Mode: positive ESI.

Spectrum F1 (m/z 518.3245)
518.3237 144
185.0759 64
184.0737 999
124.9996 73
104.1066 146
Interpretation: Level 3: LPC 18:3 | C26H48NO7P | [M+H]+. Elutes at 8.1 min.
Peaks:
- 518.3237 C26H49NO7P+ precursor
- 124.9996 C2H6O4P+
- 104.1066 C5H14NO+

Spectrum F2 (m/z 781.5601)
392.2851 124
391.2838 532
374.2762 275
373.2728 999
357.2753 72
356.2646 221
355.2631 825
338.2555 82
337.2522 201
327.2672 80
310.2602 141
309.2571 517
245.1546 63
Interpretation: Composition C48H77O8+; not identified further. Likely class: Steroids and steroid derivatives. Estimated probability 1.00. Elutes at 7.5 min.
Peaks:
- 391.2838 C24H39O4+
- 373.2728 C24H37O3+
- 357.2753 C24H37O2+
- 355.2631 C24H35O2+
- 337.2522 C24H33O+
- 327.2672 C23H35O+
- 309.2571 C23H33+

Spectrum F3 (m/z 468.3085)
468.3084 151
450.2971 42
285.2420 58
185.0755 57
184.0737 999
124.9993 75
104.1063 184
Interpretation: Lipid: LPC 14:0 (C22H46NO7P, [M+H]+). Elutes at 7.9 min.
Peaks:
- 468.3084 C22H47NO7P+ precursor
- 450.2971 C22H45NO6P+
- 285.2420 C17H33O3+
- 184.0737 C5H15NO4P+
- 124.9993 C2H6O4P+
- 104.1063 C5H14NO+

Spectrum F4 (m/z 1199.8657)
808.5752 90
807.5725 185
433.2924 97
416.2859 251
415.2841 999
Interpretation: Unassigned. Elutes at 7.9 min.

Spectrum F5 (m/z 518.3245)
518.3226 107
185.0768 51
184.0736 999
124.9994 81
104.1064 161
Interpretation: [M+H]+ of LPC 18:3, C26H48NO7P (rule-based lipid annotation). Double-bond position and branching are not determined. Elutes at 8.1 min.
Peaks:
- 518.3226 C26H49NO7P+ precursor
- 184.0736 C5H15NO4P+
- 124.9994 C2H6O4P+
- 104.1064 C5H14NO+

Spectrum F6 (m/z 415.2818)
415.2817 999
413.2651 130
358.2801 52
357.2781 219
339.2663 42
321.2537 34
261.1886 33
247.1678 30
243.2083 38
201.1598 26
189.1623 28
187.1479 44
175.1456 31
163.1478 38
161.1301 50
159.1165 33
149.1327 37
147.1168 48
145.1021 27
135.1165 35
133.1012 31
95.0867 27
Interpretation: Tentative: Deoxycholic acid (C24H40O4, [M+Na]+), CC12CCC(O)CC1CCC1C2CC(O)C2(C)C(C(C)CCC(=O)O)CCC12, or a close isomer. The spectrum does not separate it from CC(CCC(=O)O)C1CCC2C3CCC4C(O)C(O)CCC4(C)C3CCC12C. Compound class: Lipids and lipid-like molecules / Steroids and steroid derivatives. Possibly an in-source product of F4. Elutes at 7.9 min.
Peaks:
- 415.2817 C24H40NaO4+ precursor
- 357.2781 C24H37O2+
- 247.1678 C16H23O2+
- 189.1623 C14H21+
- 187.1479 C14H19+
- 163.1478 C12H19+
- 159.1165 C12H15+
- 149.1327 C11H17+
- 147.1168 C11H15+
- 135.1165 C10H15+
- 133.1012 C10H13+

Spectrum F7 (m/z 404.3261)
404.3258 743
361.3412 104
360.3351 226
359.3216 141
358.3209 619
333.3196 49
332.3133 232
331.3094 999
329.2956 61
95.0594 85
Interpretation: C24H42N3O2+; most likely C24H41N3O2 as [M+H]+. No structure assigned. Likely class: Carboxylic acids and derivatives. Estimated probability 0.94. Elutes at 7.7 min.
Peaks:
- 404.3258 C24H42N3O2+ precursor
- 360.3351 C23H42N3+
- 358.3209 C23H40N3+
- 331.3094 C22H39N2+
- 329.2956 C22H37N2+
- 95.0594 C5H7N2+
Chance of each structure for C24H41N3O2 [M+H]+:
- CCCCCCCCC=CCCCCCCCC1NC(C(=O)O)Cc2[nH]cnc21 (in silico) (0.20)
- none of these (0.80)

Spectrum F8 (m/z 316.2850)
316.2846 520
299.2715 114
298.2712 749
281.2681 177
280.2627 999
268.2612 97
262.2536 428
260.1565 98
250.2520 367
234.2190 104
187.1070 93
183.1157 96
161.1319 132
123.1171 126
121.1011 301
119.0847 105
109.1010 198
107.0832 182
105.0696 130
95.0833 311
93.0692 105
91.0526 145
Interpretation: Composition C18H38NO3+; not identified further. Estimated probability 0.93. Elutes at 7.6 min.
Peaks:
- 316.2846 C18H38NO3+ precursor
- 298.2712 C18H36NO2+
- 280.2627 C18H34NO+
- 268.2612 C17H34NO+
- 250.2520 C17H32N+
- 161.1319 C12H17+
- 123.1171 C9H15+
- 121.1011 C9H13+
- 119.0847 C9H11+
- 109.1010 C8H13+
- 105.0696 C8H9+
- 93.0692 C7H9+

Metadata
Organism or sample type: Mus musculus
MS platform: maXis
Preparation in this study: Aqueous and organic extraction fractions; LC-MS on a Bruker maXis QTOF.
Extract: aqueous
Title: Mouse dataset
